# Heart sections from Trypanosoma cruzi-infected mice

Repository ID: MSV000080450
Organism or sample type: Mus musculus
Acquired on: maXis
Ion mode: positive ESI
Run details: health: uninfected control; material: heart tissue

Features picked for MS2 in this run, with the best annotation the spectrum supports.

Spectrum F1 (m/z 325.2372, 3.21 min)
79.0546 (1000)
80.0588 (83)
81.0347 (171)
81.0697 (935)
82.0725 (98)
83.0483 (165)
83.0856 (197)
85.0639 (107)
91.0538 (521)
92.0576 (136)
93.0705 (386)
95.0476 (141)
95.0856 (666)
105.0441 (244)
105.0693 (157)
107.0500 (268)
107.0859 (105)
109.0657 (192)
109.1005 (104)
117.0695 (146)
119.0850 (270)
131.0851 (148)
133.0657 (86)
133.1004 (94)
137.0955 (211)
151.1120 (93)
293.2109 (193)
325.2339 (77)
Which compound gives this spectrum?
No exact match. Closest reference: 15(S)-15-methyl Prostaglandin E1, CCCCCC(C)(O)C=CC1C(O)CC(=O)C1CCCCCCC(=O)O ([M+H-H2O]+ 351.2530), shifted by -26.0157 (-C2H2). That gives C19H33O4+. The scaffold is a hypothesis.
Peak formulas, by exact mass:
- m/z 79.0546 C6H7+
- m/z 81.0347 C5H5O+
- m/z 81.0697 C6H9+
- m/z 83.0483 C5H7O+
- m/z 83.0856 C6H11+
- m/z 91.0538 C7H7+
- m/z 93.0705 C7H9+
- m/z 95.0856 C7H11+
- m/z 105.0693 C8H9+
- m/z 107.0500 C7H7O+
- m/z 107.0859 C8H11+
- m/z 109.0657 C7H9O+
- m/z 109.1005 C8H13+
- m/z 117.0695 C9H9+
- m/z 119.0850 C9H11+
- m/z 131.0851 C10H11+
- m/z 133.0657 C9H9O+
- m/z 133.1004 C10H13+
- m/z 151.1120 C10H15O+

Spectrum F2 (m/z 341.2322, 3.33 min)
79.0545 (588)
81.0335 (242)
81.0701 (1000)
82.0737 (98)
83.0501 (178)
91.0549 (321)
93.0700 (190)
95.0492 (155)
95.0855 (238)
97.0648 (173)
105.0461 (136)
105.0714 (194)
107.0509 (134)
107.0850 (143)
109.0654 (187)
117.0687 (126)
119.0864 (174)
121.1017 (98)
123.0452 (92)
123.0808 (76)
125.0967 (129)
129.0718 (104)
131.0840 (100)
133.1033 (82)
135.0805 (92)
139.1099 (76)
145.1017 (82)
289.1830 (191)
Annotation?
The ion is C19H33O5+. Estimated probability 0.91.
Peak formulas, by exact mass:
- m/z 79.0545 C6H7+
- m/z 81.0335 C5H5O+
- m/z 81.0701 C6H9+
- m/z 83.0501 C5H7O+
- m/z 91.0549 C7H7+
- m/z 93.0700 C7H9+
- m/z 95.0492 C6H7O+
- m/z 95.0855 C7H11+
- m/z 97.0648 C6H9O+
- m/z 105.0714 C8H9+
- m/z 107.0509 C7H7O+
- m/z 107.0850 C8H11+
- m/z 109.0654 C7H9O+
- m/z 117.0687 C9H9+
- m/z 119.0864 C9H11+
- m/z 121.1017 C9H13+
- m/z 123.0452 C7H7O2+
- m/z 123.0808 C8H11O+
- m/z 125.0967 C8H13O+
- m/z 129.0718 C10H9+
- m/z 133.1033 C10H13+
- m/z 135.0805 C9H11O+
- m/z 145.1017 C11H13+
- m/z 289.1830 C18H25O3+

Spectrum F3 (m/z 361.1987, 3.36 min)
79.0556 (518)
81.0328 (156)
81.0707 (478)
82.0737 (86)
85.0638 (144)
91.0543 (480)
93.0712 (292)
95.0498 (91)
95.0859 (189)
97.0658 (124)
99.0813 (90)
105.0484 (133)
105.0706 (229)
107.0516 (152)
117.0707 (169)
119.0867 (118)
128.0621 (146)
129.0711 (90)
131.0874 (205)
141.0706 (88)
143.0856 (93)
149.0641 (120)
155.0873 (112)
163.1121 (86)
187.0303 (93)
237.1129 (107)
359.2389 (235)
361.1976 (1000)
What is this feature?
The ion is C19H30NaO5+. Another ion of the same compound would help confirm this. Estimated probability 0.93.
Peak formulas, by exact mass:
- m/z 79.0556 C6H7+
- m/z 81.0707 C6H9+
- m/z 85.0638 C5H9O+
- m/z 91.0543 C7H7+
- m/z 93.0712 C7H9+
- m/z 95.0498 C6H7O+
- m/z 95.0859 C7H11+
- m/z 97.0658 C6H9O+
- m/z 99.0813 C6H11O+
- m/z 105.0706 C8H9+
- m/z 117.0707 C9H9+
- m/z 119.0867 C9H11+
- m/z 129.0711 C10H9+
- m/z 131.0874 C10H11+
- m/z 141.0706 C11H9+
- m/z 143.0856 C11H11+
- m/z 155.0873 C12H11+
- m/z 163.1121 C11H15O+
- m/z 361.1976 precursor

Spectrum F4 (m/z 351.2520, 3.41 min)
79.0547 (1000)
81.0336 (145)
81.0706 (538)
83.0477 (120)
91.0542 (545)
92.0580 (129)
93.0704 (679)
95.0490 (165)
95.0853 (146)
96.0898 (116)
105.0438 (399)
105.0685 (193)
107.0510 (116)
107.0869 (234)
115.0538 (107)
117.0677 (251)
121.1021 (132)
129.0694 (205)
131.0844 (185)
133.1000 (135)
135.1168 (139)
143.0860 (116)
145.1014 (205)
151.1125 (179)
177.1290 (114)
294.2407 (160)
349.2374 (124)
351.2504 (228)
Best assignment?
The ion is C21H35O4+. Estimated probability 1.00.
Peak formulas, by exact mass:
- m/z 79.0547 C6H7+
- m/z 81.0336 C5H5O+
- m/z 81.0706 C6H9+
- m/z 91.0542 C7H7+
- m/z 93.0704 C7H9+
- m/z 95.0490 C6H7O+
- m/z 95.0853 C7H11+
- m/z 107.0869 C8H11+
- m/z 115.0538 C9H7+
- m/z 121.1021 C9H13+
- m/z 129.0694 C10H9+
- m/z 131.0844 C10H11+
- m/z 133.1000 C10H13+
- m/z 135.1168 C10H15+
- m/z 143.0860 C11H11+
- m/z 145.1014 C11H13+
- m/z 151.1125 C10H15O+
- m/z 177.1290 C12H17O+
- m/z 351.2504 precursor

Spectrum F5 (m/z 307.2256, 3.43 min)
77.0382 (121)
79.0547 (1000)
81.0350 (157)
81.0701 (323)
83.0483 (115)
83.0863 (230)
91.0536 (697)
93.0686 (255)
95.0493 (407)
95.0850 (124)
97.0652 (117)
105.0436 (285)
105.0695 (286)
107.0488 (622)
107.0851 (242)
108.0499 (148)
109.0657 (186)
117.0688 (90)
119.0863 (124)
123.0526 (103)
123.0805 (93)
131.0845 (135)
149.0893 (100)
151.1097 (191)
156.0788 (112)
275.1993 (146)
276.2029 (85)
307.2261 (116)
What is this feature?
The ion is C19H31O3+. Estimated probability 1.00.
Peak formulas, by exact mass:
- m/z 77.0382 C6H5+
- m/z 79.0547 C6H7+
- m/z 81.0350 C5H5O+
- m/z 81.0701 C6H9+
- m/z 83.0483 C5H7O+
- m/z 83.0863 C6H11+
- m/z 91.0536 C7H7+
- m/z 93.0686 C7H9+
- m/z 95.0493 C6H7O+
- m/z 95.0850 C7H11+
- m/z 97.0652 C6H9O+
- m/z 105.0695 C8H9+
- m/z 107.0488 C7H7O+
- m/z 107.0851 C8H11+
- m/z 109.0657 C7H9O+
- m/z 117.0688 C9H9+
- m/z 119.0863 C9H11+
- m/z 123.0805 C8H11O+
- m/z 131.0845 C10H11+
- m/z 275.1993 C18H27O2+
- m/z 307.2261 precursor

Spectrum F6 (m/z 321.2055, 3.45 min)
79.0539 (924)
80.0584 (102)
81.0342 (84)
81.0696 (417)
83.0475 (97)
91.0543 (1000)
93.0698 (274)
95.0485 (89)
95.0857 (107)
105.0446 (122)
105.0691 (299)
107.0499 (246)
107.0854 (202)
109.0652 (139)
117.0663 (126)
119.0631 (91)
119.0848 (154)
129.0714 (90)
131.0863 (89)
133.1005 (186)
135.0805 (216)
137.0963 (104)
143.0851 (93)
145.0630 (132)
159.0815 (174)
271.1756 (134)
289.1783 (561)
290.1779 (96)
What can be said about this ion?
The ion is C19H29O4+. Estimated probability 1.00.
Peak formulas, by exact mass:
- m/z 79.0539 C6H7+
- m/z 81.0342 C5H5O+
- m/z 81.0696 C6H9+
- m/z 91.0543 C7H7+
- m/z 93.0698 C7H9+
- m/z 95.0485 C6H7O+
- m/z 95.0857 C7H11+
- m/z 105.0691 C8H9+
- m/z 107.0499 C7H7O+
- m/z 107.0854 C8H11+
- m/z 109.0652 C7H9O+
- m/z 119.0848 C9H11+
- m/z 129.0714 C10H9+
- m/z 131.0863 C10H11+
- m/z 133.1005 C10H13+
- m/z 135.0805 C9H11O+
- m/z 137.0963 C9H13O+
- m/z 143.0851 C11H11+
- m/z 159.0815 C11H11O+
- m/z 289.1783 C18H25O3+

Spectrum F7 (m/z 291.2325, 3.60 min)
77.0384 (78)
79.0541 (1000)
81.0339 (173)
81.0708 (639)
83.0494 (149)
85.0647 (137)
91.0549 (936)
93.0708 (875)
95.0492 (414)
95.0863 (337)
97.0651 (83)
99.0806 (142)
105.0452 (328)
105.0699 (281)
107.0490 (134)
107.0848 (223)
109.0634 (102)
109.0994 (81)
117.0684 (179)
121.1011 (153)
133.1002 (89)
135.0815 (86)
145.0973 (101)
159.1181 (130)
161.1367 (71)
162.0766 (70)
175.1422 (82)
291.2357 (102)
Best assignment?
The ion is C19H31O2+. Estimated probability 1.00.
Peak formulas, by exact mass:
- m/z 77.0384 C6H5+
- m/z 79.0541 C6H7+
- m/z 81.0339 C5H5O+
- m/z 81.0708 C6H9+
- m/z 83.0494 C5H7O+
- m/z 85.0647 C5H9O+
- m/z 91.0549 C7H7+
- m/z 93.0708 C7H9+
- m/z 95.0492 C6H7O+
- m/z 95.0863 C7H11+
- m/z 97.0651 C6H9O+
- m/z 99.0806 C6H11O+
- m/z 105.0699 C8H9+
- m/z 107.0490 C7H7O+
- m/z 107.0848 C8H11+
- m/z 121.1011 C9H13+
- m/z 133.1002 C10H13+
- m/z 135.0815 C9H11O+
- m/z 159.1181 C12H15+
- m/z 291.2357 precursor

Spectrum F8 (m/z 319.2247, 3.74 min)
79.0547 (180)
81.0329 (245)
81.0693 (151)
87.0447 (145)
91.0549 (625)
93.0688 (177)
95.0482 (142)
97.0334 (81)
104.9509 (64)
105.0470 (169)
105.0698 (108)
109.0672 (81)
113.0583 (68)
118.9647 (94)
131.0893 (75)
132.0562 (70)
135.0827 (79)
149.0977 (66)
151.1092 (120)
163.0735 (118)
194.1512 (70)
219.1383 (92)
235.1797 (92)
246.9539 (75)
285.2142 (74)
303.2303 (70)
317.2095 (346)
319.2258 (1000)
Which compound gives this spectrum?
The ion is C18H32NaO3+. Another ion of the same compound would help confirm this. Estimated probability 0.98.
Peak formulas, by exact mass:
- m/z 79.0547 C6H7+
- m/z 87.0447 C4H7O2+
- m/z 91.0549 C7H7+
- m/z 105.0698 C8H9+
- m/z 113.0583 C4H10NaO2+
- m/z 149.0977 C10H13O+
- m/z 151.1092 C8H16NaO+
- m/z 163.0735 C8H12NaO2+
- m/z 219.1383 C12H20NaO2+
- m/z 319.2258 precursor

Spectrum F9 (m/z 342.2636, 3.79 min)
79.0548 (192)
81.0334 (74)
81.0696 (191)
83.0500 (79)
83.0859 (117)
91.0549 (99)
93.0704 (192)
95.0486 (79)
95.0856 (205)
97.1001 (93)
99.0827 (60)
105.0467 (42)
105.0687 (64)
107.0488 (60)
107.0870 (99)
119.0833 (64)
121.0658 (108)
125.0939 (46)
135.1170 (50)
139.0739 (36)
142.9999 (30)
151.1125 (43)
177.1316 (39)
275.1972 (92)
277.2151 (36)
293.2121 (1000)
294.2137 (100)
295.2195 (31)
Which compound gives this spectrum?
Likely formula C19H32O4 ([M+NH4]+, ion C19H36NO4+). Estimated probability 0.91.
Peak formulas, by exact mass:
- m/z 79.0548 C6H7+
- m/z 81.0334 C5H5O+
- m/z 81.0696 C6H9+
- m/z 83.0500 C5H7O+
- m/z 83.0859 C6H11+
- m/z 91.0549 C7H7+
- m/z 93.0704 C7H9+
- m/z 95.0486 C6H7O+
- m/z 95.0856 C7H11+
- m/z 97.1001 C7H13+
- m/z 105.0687 C8H9+
- m/z 107.0488 C7H7O+
- m/z 107.0870 C8H11+
- m/z 121.0658 C8H9O+
- m/z 135.1170 C10H15+
- m/z 151.1125 C10H15O+
- m/z 293.2121 C18H29O3+

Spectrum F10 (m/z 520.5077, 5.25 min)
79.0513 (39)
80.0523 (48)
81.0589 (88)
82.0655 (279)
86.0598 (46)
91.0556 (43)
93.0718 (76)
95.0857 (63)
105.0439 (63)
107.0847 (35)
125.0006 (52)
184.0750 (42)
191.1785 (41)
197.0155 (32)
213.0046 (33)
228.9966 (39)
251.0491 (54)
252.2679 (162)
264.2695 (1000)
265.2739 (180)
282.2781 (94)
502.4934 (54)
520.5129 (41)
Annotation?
Head-group and chain ions give ceramide: Cer 18:1;O2/16:0, C34H67NO3, [M+H-H2O]+. Double-bond positions are not determined.
Peak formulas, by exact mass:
- m/z 82.0655 C5H8N+
- m/z 86.0598 C4H8NO+
- m/z 91.0556 C7H7+
- m/z 95.0857 C7H11+
- m/z 191.1785 C14H23+
- m/z 252.2679 C17H34N+
- m/z 264.2695 C18H34N+
- m/z 282.2781 C18H36NO+
- m/z 520.5129 precursor

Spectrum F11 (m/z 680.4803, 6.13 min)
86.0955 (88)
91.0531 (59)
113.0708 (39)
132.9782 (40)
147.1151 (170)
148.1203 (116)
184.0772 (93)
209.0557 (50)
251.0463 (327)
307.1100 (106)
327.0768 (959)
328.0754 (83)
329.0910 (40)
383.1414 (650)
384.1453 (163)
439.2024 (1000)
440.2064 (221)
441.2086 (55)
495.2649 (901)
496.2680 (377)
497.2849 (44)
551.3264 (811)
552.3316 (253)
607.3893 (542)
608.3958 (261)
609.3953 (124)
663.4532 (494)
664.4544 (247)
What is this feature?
The ion is C42H67NO4P+. Likely class: Organic phosphoric acids and derivatives. Estimated probability 0.94.
Peak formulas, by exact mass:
- m/z 91.0531 C7H7+
- m/z 184.0772 C12H10NO+
- m/z 251.0463 C12H12O4P+
- m/z 327.0768 C18H16O4P+
- m/z 383.1414 C22H24O4P+
- m/z 439.2024 C26H32O4P+
- m/z 495.2649 C30H40O4P+
- m/z 497.2849 C30H42O4P+
- m/z 551.3264 C34H48O4P+
- m/z 607.3893 C38H56O4P+
- m/z 663.4532 C42H64O4P+
